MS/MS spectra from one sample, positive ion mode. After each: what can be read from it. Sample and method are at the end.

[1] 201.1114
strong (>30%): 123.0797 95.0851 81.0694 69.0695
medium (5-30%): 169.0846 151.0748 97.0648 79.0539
Likely formula C10H16O4 ([M+H]+, ion C10H17O4+). Observed at 161 s. Energy setting: 20.
Assigned peaks: 169.0846 = C9H13O3+ (loss of CH4O); 151.0748 = C9H11O2+ (loss of CH6O2); 123.0797 = C8H11O+ (loss of C2H6O3); 97.0648 = C6H9O+; 95.0851 = C7H11+; 81.0694 = C6H9+; 79.0539 = C6H7+; 69.0695 = C5H9+

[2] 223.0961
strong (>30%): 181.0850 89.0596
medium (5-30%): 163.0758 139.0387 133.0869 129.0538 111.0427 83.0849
Likely formula C12H14O4 ([M+H]+, ion C12H15O4+). Observed at 167 s. Energy setting: 20.
Assigned peaks: 181.0850 = C10H13O3+ (loss of C2H2O); 163.0758 = C10H11O2+ (loss of C2H4O2); 139.0387 = C7H7O3+ (loss of C5H8O); 129.0538 = C6H9O3+ (loss of C6H6O); 111.0427 = C6H7O2+; 89.0596 = C4H9O2+; 83.0849 = C6H11+

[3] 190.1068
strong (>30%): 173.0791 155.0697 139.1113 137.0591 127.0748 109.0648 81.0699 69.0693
Likely formula C8H12O4 ([M+NH4]+, ion C8H16NO4+). Observed at 167 s. Energy setting: 20.
Assigned peaks: 173.0791 = C8H13O4+ (loss of NH3); 155.0697 = C8H11O3+ (loss of H2O + NH3); 137.0591 = C8H9O2+ (loss of 2 H2O + NH3); 127.0748 = C7H11O2+ (loss of CH5NO2); 109.0648 = C7H9O+ (loss of CH7NO3); 81.0699 = C6H9+; 69.0693 = C5H9+

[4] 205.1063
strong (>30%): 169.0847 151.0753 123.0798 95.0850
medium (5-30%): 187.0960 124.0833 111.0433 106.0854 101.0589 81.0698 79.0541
Likely formula C9H16O5 ([M+H]+, ion C9H17O5+). Observed at 168 s. Energy setting: 20.
Assigned peaks: 187.0960 = C9H15O4+ (loss of H2O); 169.0847 = C9H13O3+ (loss of 2 H2O); 151.0753 = C9H11O2+ (loss of 3 H2O); 123.0798 = C8H11O+ (loss of CH6O4); 111.0433 = C6H7O2+ (loss of C3H10O3); 101.0589 = C5H9O2+; 95.0850 = C7H11+; 81.0698 = C6H9+; 79.0541 = C6H7+

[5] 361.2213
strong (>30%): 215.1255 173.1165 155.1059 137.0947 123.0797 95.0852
Likely formula C18H32O7 ([M+H]+, ion C18H33O7+). Observed at 169 s. Energy setting: 20.
Assigned peaks: 215.1255 = C11H19O4+; 173.1165 = C9H17O3+; 155.1059 = C9H15O2+; 137.0947 = C9H13O+; 123.0797 = C8H11O+; 95.0852 = C7H11+

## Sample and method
Species: Homo sapiens
Acquired on: Bruker Impact II QqTOF
Material: serum
Method: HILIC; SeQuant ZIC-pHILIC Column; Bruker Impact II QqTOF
Clinical group: decompensated NAFLD-related cirrhosis
Sample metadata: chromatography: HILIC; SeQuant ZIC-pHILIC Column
Data set: Cirrhosis-related metabolomics study
